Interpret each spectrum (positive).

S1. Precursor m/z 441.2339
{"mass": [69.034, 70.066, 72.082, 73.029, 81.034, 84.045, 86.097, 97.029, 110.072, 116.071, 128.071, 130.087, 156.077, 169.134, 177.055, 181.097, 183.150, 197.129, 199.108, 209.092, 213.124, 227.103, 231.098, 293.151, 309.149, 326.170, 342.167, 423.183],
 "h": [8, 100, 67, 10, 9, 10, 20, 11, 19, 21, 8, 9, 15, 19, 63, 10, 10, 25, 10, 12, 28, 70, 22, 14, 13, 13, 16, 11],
 "ion": ["C4H5O+", "C4H8N+", "C4H10N+", "C3H5O2+", "C5H5O+", "C4H6NO+", "C5H12N+", "C5H5O2+", "C5H8N3+", "C5H10NO2+", "C6H10NO2+", "C6H12NO2+", "C6H10N3O2+", "C9H17N2O+", "C10H9O3+", "", "C10H19N2O+", "C10H17N2O2+", "", "", "C10H17N2O3+", "C10H15N2O4+", "C9H15N2O5+", "C15H21N2O4+ loss of C5H12N2O3", "C18H19N3O2+•", "", "C15H24N3O6+ loss of C5H9NO", ""]}
Identity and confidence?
Likely formula C20H32N4O7 ([M+H]+, ion C20H33N4O7+). RT = 6.4 min

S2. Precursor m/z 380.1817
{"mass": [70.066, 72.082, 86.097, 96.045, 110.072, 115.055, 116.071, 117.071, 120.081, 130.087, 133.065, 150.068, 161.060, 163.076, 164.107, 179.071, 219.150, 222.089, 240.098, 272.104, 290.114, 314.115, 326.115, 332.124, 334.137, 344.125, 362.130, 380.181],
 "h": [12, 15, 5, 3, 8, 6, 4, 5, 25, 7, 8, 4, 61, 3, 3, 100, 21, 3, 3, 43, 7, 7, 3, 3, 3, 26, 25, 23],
 "ion": ["C4H8N+", "C4H10N+", "C5H12N+", "", "C5H8N3+", "C9H7+", "C5H10NO2+", "C9H9+", "C8H10N+", "C6H12NO2+", "C9H9O+", "", "C10H9O2+", "", "", "C10H11O3+", "C13H19N2O+ loss of C5H7NO5", "", "", "", "C14H16N3O4+ loss of C4H10O2", "C16H16N3O4+ loss of C2H10O2", "", "", "", "", "", "C18H26N3O6+ precursor"]}
What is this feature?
Ion formula C18H26N3O6+; adduct and structure open. Another ion of the same compound would help confirm this. RT = 6.4 min

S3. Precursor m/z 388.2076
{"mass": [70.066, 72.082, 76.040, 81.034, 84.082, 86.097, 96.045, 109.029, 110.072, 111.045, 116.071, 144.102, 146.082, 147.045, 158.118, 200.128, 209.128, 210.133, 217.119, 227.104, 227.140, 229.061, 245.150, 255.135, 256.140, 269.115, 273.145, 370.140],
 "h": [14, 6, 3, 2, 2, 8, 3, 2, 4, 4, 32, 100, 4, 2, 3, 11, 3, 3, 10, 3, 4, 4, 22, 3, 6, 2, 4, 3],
 "ion": ["C4H8N+", "C4H10N+", "", "", "", "C5H12N+", "", "", "", "", "C5H10NO2+", "C7H14NO2+", "", "", "", "C10H18NO3+ loss of C7H12N2O4", "", "", "C9H17N2O4+ loss of C8H13NO3", "", "", "", "C11H21N2O4+ loss of C6H9NO3", "", "C9H22NO7+ loss of C8H8N2", "", "", ""]}
Best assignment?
Likely formula C17H29N3O7 ([M+H]+, ion C17H30N3O7+). Class: Carboxylic acids and derivatives. RT = 6.4 min

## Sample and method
Source given for the study: cereal vinegar sediment (food)
MS platform: Q Exactive HF-X
Material: cereal vinegar sediment
Method: positive mode, HSS T3, Q Exactive HF-X
Extract: 80% methanol
Dataset: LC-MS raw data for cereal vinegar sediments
Tags: cereal vinegar sediment, LC-MS
